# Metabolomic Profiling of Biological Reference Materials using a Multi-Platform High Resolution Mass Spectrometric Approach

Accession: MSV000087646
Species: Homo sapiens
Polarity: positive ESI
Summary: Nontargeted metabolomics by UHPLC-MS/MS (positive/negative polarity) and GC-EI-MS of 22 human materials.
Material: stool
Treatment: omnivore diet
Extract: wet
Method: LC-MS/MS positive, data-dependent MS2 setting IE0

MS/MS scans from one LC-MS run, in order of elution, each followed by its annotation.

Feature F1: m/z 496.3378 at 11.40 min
abundant [40-100%]: 184.073 [C5H15NO4P+]	104.107 [C5H14NO+]. less abundant [10-40%]: 496.340 [precursor]. low abundance [0-10%]: 478.334	86.096 [C5H12N+].
What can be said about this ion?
Level 3: LPC 16:0 | C24H50NO7P | [M+H]+.

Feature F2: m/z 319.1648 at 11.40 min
abundant [40-100%]: 166.086 [C9H12NO2+]	194.081 [C10H12NO3+]	148.076 [C9H10NO+]	273.159 [C16H21N2O2+ (loss of CH2O2)]. less abundant [10-40%]: 301.154 [C17H21N2O3+ (loss of H2O)]. low abundance [0-10%]: 319.165 [precursor]	291.170 [C16H23N2O3+ (loss of CO)]	126.091 [C7H12NO+]	259.144 [C15H19N2O2+ (loss of C2H4O2)]	231.149 [C14H19N2O+ (loss of C3H4O3)]	124.076 [C7H10NO+]	178.086.
Identity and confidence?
C17H23N2O4+; most likely C17H22N2O4 as [M+H]+. No structure assigned. (p = 0.95)

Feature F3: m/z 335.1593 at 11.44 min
abundant [40-100%]: 257.128 [C15H17N2O2+ (loss of C2H6O3)]	303.133 [C16H19N2O4+ (loss of CH4O)]. less abundant [10-40%]: 285.123 [C16H17N2O3+ (loss of CH6O2)]	126.091 [C7H12NO+]. low abundance [0-10%]: 317.148 [C17H21N2O4+ (loss of H2O)]	275.138 [C15H19N2O3+ (loss of C2H4O2)]	259.144 [C15H19N2O2+ (loss of C2H4O3)]	210.112 [C11H16NO3+]	136.076 [C8H10NO+]	289.155	83.085.
Best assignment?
C17H23N2O5+; most likely C17H22N2O5 as [M+H]+. No structure assigned. (p = 0.93)

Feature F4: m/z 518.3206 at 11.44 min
abundant [40-100%]: 104.107 [C5H14NO+]	459.248 [C21H41NaO7P+ (loss of C3H9N)]. less abundant [10-40%]: 518.323 [precursor]	146.982 [C2H5NaO4P+]	86.096 [C5H12N+]. low abundance [0-10%]: 313.273 [C19H37O3+]	51.027	458.191.
What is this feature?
LPC 16:0, C24H50NO7P, [M+Na]+ (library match). Branching and the place of the chain on the backbone are not determined. Class: lysophosphatidylcholine.

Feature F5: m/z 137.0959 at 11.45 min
abundant [40-100%]: 95.085 [C7H11+ (loss of C2H2O)]	81.070 [C6H9+ (loss of C3H4O)]	137.096 [precursor]. less abundant [10-40%]: 67.054 [C5H7+ (loss of C4H6O)]	109.101 [C8H13+ (loss of CO)]	91.054 [C7H7+ (loss of C2H6O)]	93.070 [C7H9+ (loss of C2H4O)]	119.085 [C9H11+ (loss of H2O)]	109.065 [C7H9O+ (loss of C2H4)]	122.036	69.070 [C5H9+ (loss of C4H4O)]. low abundance [0-10%]: 79.054 [C6H7+ (loss of C3H6O)]	57.070 [C4H9+ (loss of C5H4O)]	95.049 [C6H7O+ (loss of C3H6)]	94.041	55.054 [C4H7+ (loss of C5H6O)]	94.065	119.049.
Which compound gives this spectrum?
Ion formula C9H13O+; adduct and structure open. (p = 1.00).
Candidates for C9H14O2 [M+H-H2O]+, with the chance of each: Levodione, CC1CC(=O)CC(C)(C)C1=O, p=5%; 6-hydroxy-4,4,6-trimethylcyclohex-2-en-1-one, CC1(C)C=CC(=O)C(C)(O)C1, p=5%; none of these, p=90%

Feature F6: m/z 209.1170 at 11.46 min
abundant [40-100%]: 209.117 [precursor]	191.107 [C12H15O2+ (loss of H2O)]. less abundant [10-40%]: 163.112 [C11H15O+ (loss of CH2O2)]	111.044 [C6H7O2+ (loss of C6H10O)]	149.096 [C10H13O+ (loss of C2H4O2)]	173.096 [C12H13O+ (loss of 2 H2O)]. low abundance [0-10%]: 81.070 [C6H9+]	145.101 [C11H13+ (loss of CH2O2 + H2O)]	181.122 [C11H17O2+ (loss of CO)]	135.117 [C10H15+ (loss of C2H2O3)]	153.127 [C10H17O+ (loss of C2O2)]	93.070 [C7H9+]	111.080 [C7H11O+ (loss of C5H6O2)]	99.044 [C5H7O2+]	125.059 [C7H9O2+ (loss of C5H8O)]	131.085 [C10H11+ (loss of C2H6O3)]	67.054 [C5H7+]	83.049 [C5H7O+].
Annotation?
Ion formula C12H17O3+; adduct and structure open. (p = 1.00)

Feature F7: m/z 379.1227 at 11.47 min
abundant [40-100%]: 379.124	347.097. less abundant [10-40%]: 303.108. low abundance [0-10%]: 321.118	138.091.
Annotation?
No confident match or formula.

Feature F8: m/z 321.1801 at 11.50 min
abundant [40-100%]: 168.102 [C9H14NO2+]	178.086 [C10H12NO2+]	275.175 [C16H23N2O2+ (loss of CH2O2)]	150.091 [C9H12NO+]	303.170 [C17H23N2O3+ (loss of H2O)]. less abundant [10-40%]: 196.097 [C10H14NO3+]	126.091 [C7H12NO+]	108.081 [C7H10N+]	321.180 [precursor]	293.185 [C16H25N2O3+ (loss of CO)]. low abundance [0-10%]: 261.159 [C15H21N2O2+ (loss of C2H4O2)]	83.085 [C6H11+]	136.076 [C8H10NO+]	233.164 [C14H21N2O+ (loss of C3H4O3)]	285.159 [C17H21N2O2+ (loss of 2 H2O)].
Best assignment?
Ion formula C17H25N2O4+; adduct and structure open. (p = 1.00)

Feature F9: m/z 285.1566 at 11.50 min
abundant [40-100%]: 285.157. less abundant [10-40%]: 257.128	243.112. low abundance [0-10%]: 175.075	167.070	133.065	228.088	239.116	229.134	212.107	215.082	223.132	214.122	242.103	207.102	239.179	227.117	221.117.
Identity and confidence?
No annotation.

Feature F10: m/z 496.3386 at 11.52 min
abundant [40-100%]: 184.073 [C5H15NO4P+]	104.107 [C5H14NO+]. less abundant [10-40%]: 496.339 [precursor]. low abundance [0-10%]: 478.329 [C24H49NO6P+ (loss of H2O)]	86.096 [C5H12N+].
What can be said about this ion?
Fragments are those of a lysophosphatidylcholine. Mass fits LPC 16:0, C24H50NO7P, as [M+H]+.

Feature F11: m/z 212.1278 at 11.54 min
abundant [40-100%]: 126.091 [C7H12NO+ (loss of C4H6O2)]	212.128 [precursor]	194.117 [C11H16NO2+ (loss of H2O)]. less abundant [10-40%]: 83.085 [C6H11+]	166.122 [C10H16NO+ (loss of CH2O2)]	55.054 [C4H7+]. low abundance [0-10%]: 138.128 [C9H16N+ (loss of C2H2O3)]	124.112	97.101	152.106.
What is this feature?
C11H18NO3+; most likely C11H17NO3 as [M+H]+. No structure assigned. (p = 0.85)

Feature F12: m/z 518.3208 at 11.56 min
abundant [40-100%]: 459.247 [C21H41NaO7P+ (loss of C3H9N)]	104.107 [C5H14NO+]. less abundant [10-40%]: 518.325 [precursor]	146.982 [C2H5NaO4P+]	86.096 [C5H12N+]. low abundance [0-10%]: 313.273 [C19H37O3+]	51.027	398.340.
What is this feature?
LPC 16:0, C24H50NO7P, [M+Na]+ (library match). The spectrum gives chain length, not branching or attachment site. Belongs to lysophosphatidylcholine.

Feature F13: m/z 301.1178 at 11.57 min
abundant [40-100%]: 255.112 [C15H15N2O2+ (loss of CH2O2)]	283.107 [C16H15N2O3+ (loss of H2O)]. less abundant [10-40%]: 301.118 [precursor]	241.097 [C14H13N2O2+ (loss of C2H4O2)]. low abundance [0-10%]: 227.117 [C14H15N2O+ (loss of C2H2O3)]	257.128.
Annotation?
Ion formula C16H17N2O4+; adduct and structure open. (p = 1.00)

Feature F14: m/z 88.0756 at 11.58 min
abundant [40-100%]: 70.065 [C4H8N+ (loss of H2O)]	88.076 [precursor]. less abundant [10-40%]: 71.049 [C4H7O+ (loss of NH3)]. low abundance [0-10%]: 72.998	53.039 [C4H5+ (loss of H2O + NH3)].
Identity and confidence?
C4H10NO+; most likely C4H9NO as [M+H]+. No structure assigned. (p = 0.96).
Candidates for C4H9NO [M+H]+, with the chance of each: 3-iminobutan-2-ol, CC(=N)C(C)O, p=10%; 4-iminobutan-2-ol, CC(O)CC=N, p=8%; 4-iminobutan-1-ol, N=CCCCO, p=5%; none of these, p=77%

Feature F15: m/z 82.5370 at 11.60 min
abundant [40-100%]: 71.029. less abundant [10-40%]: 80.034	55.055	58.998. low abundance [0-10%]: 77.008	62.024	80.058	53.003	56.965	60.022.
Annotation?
Unassigned.

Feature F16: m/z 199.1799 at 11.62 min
abundant [40-100%]: 74.096 [C4H12N+]	199.180 [precursor]. less abundant [10-40%]: 100.076 [C5H10NO+ (loss of C6H13N)]. low abundance [0-10%]: 83.085 [C6H11+]	176.014	72.044.
Which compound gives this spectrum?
C11H23N2O+; most likely C11H22N2O as [M+H]+. No structure assigned. Class: Organic carbonic acids and derivatives. (p = 0.95).
Candidates for C11H22N2O [M+H]+, with the chance of each: 3-cyclohexyl-1,1-diethylurea, CCN(CC)C(=O)NC1CCCCC1, p=20%; none of these, p=80%

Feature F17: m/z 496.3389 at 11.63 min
abundant [40-100%]: 184.073 [C5H15NO4P+]	104.107 [C5H14NO+]. less abundant [10-40%]: 496.339 [precursor]	478.329 [C24H49NO6P+ (loss of H2O)]. low abundance [0-10%]: 86.096 [C5H12N+].
Annotation?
lysophosphatidylcholine; LPC 16:0; C24H50NO7P; [M+H]+. The spectrum gives chain length, not branching or attachment site.

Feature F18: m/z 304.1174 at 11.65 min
abundant [40-100%]: 304.117 [precursor]	258.112 [C15H16NO3+ (loss of CH2O2)]. less abundant [10-40%]: 286.107 [C16H16NO4+ (loss of H2O)]. low abundance [0-10%]: 230.117 [C14H16NO2+ (loss of C2H2O3)]	164.070 [C9H10NO2+]	138.091.
Identity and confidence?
Ion formula C16H18NO5+; adduct and structure open. (p = 1.00)

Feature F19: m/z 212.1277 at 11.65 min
abundant [40-100%]: 126.091 [C7H12NO+ (loss of C4H6O2)]	212.128 [precursor]	194.117 [C11H16NO2+ (loss of H2O)]. less abundant [10-40%]: 83.085 [C6H11+]	55.054 [C4H7+]	166.122 [C10H16NO+ (loss of CH2O2)]. low abundance [0-10%]: 138.128 [C9H16N+ (loss of C2H2O3)]	152.107 [C9H14NO+ (loss of C2H4O2)]	124.112 [C8H14N+ (loss of C3H4O3)]	97.101.
What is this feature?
C11H18NO3+; most likely C11H17NO3 as [M+H]+. No structure assigned. (p = 0.85)

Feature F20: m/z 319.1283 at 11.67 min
abundant [40-100%]: 302.102 [C16H16NO5+ (loss of NH3)]	256.096 [C15H14NO3+ (loss of CH5NO2)]. less abundant [10-40%]: 284.091 [C16H14NO4+ (loss of H2O + NH3)]	188.070 [C11H10NO2+]. low abundance [0-10%]: 166.050 [C8H8NO3+]	274.106 [C15H16NO4+ (loss of CH3NO)]	228.101 [C14H14NO2+ (loss of C2H5NO3)]	214.086 [C13H12NO2+]	255.112	136.076	263.091	273.123	166.086.
What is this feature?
Ion formula C16H19N2O5+; adduct and structure open. (p = 0.98)

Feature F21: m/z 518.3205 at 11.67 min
abundant [40-100%]: 459.248 [C21H41NaO7P+ (loss of C3H9N)]	104.107 [C5H14NO+]. less abundant [10-40%]: 518.325 [precursor]	86.096 [C5H12N+]	146.982 [C2H5NaO4P+]. low abundance [0-10%]: 313.273 [C19H37O3+]	51.027	393.179.
Which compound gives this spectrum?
LPC 16:0, C24H50NO7P, [M+Na]+ (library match). Class: lysophosphatidylcholine.

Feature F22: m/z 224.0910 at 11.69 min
abundant [40-100%]: 224.091 [precursor]	164.070 [C9H10NO2+ (loss of C2H4O2)]. less abundant [10-40%]: 178.086 [C10H12NO2+ (loss of CH2O2)]. low abundance [0-10%]: 206.081 [C11H12NO3+ (loss of H2O)].
Identity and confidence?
Ion formula C11H14NO4+; adduct and structure open. (p = 0.99)

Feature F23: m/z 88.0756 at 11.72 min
abundant [40-100%]: 70.065 [C4H8N+ (loss of H2O)]	88.076 [precursor]. less abundant [10-40%]: 71.049 [C4H7O+ (loss of NH3)]. low abundance [0-10%]: 72.998	53.039 [C4H5+ (loss of H2O + NH3)].
Identity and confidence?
C4H10NO+; most likely C4H9NO as [M+H]+. No structure assigned. (p = 0.96).
Candidates for C4H9NO [M+H]+, with the chance of each: 3-iminobutan-2-ol, CC(=N)C(C)O, p=10%; 4-iminobutan-2-ol, CC(O)CC=N, p=8%; 4-iminobutan-1-ol, N=CCCCO, p=5%; none of these, p=77%

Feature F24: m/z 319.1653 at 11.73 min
abundant [40-100%]: 166.086 [C9H12NO2+]	148.076 [C9H10NO+]. less abundant [10-40%]: 273.159 [C16H21N2O2+ (loss of CH2O2)]	231.149 [C14H19N2O+ (loss of C3H4O3)]	194.081 [C10H12NO3+]	291.170 [C16H23N2O3+ (loss of CO)]	138.091 [C8H12NO+]. low abundance [0-10%]: 136.076 [C8H10NO+]	301.154 [C17H21N2O3+ (loss of H2O)]	302.102	256.096 [C15H14NO3+ (loss of C2H9NO)]	259.144 [C15H19N2O2+ (loss of C2H4O2)]	319.164 [precursor]	152.071.
What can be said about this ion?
C17H23N2O4+; most likely C17H22N2O4 as [M+H]+. No structure assigned. (p = 0.92)

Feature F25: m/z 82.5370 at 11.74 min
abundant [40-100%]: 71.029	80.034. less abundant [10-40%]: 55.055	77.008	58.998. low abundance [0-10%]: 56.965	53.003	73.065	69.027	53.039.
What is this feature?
Unknown.

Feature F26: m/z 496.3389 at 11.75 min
abundant [40-100%]: 184.073 [C5H15NO4P+]	104.107 [C5H14NO+]. less abundant [10-40%]: 496.339 [precursor]	478.329 [C24H49NO6P+ (loss of H2O)]. low abundance [0-10%]: 86.096 [C5H12N+].
Annotation?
LPC 16:0, C24H50NO7P, [M+H]+; lysophosphatidylcholine by its class-specific fragments. Branching and the place of the chain on the backbone are not determined.

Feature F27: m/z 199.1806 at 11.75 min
abundant [40-100%]: 74.096 [C4H12N+]	199.180 [precursor]. less abundant [10-40%]: 100.076 [C5H10NO+ (loss of C6H13N)]. low abundance [0-10%]: 183.073	72.044	197.072.
Best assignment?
C11H23N2O+; most likely C11H22N2O as [M+H]+. No structure assigned. Class: Organic carbonic acids and derivatives. (p = 0.95).
Candidates for C11H22N2O [M+H]+, with the chance of each: 3-cyclohexyl-1,1-diethylurea, CCN(CC)C(=O)NC1CCCCC1, p=20%; none of these, p=80%

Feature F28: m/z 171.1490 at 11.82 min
abundant [40-100%]: 171.149 [precursor]	89.071 [C3H9N2O+ (loss of C6H10)]. less abundant [10-40%]: 72.044 [C3H6NO+ (loss of C6H13N)]. low abundance [0-10%]: 83.086 [C6H11+ (loss of C3H8N2O)]	55.054.
Annotation?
C9H19N2O+; most likely C9H18N2O as [M+H]+. No structure assigned. (p = 0.90).
Candidates for C9H18N2O [M+H]+, with the chance of each: 3-Cyclohexyl-1,1-dimethylurea, CN(C)C(=O)NC1CCCCC1, p=28%; none of these, p=72%

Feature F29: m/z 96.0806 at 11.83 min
abundant [40-100%]: 55.055 [C4H7+ (loss of C2H3N)]. less abundant [10-40%]: 96.081 [precursor]	68.050 [C4H6N+ (loss of C2H4)]	68.058	81.058	85.007. low abundance [0-10%]: 53.039 [C4H5+ (loss of C2H5N)]	86.987	56.960.
Best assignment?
Ion formula C6H10N+; adduct and structure open. (p = 0.99)
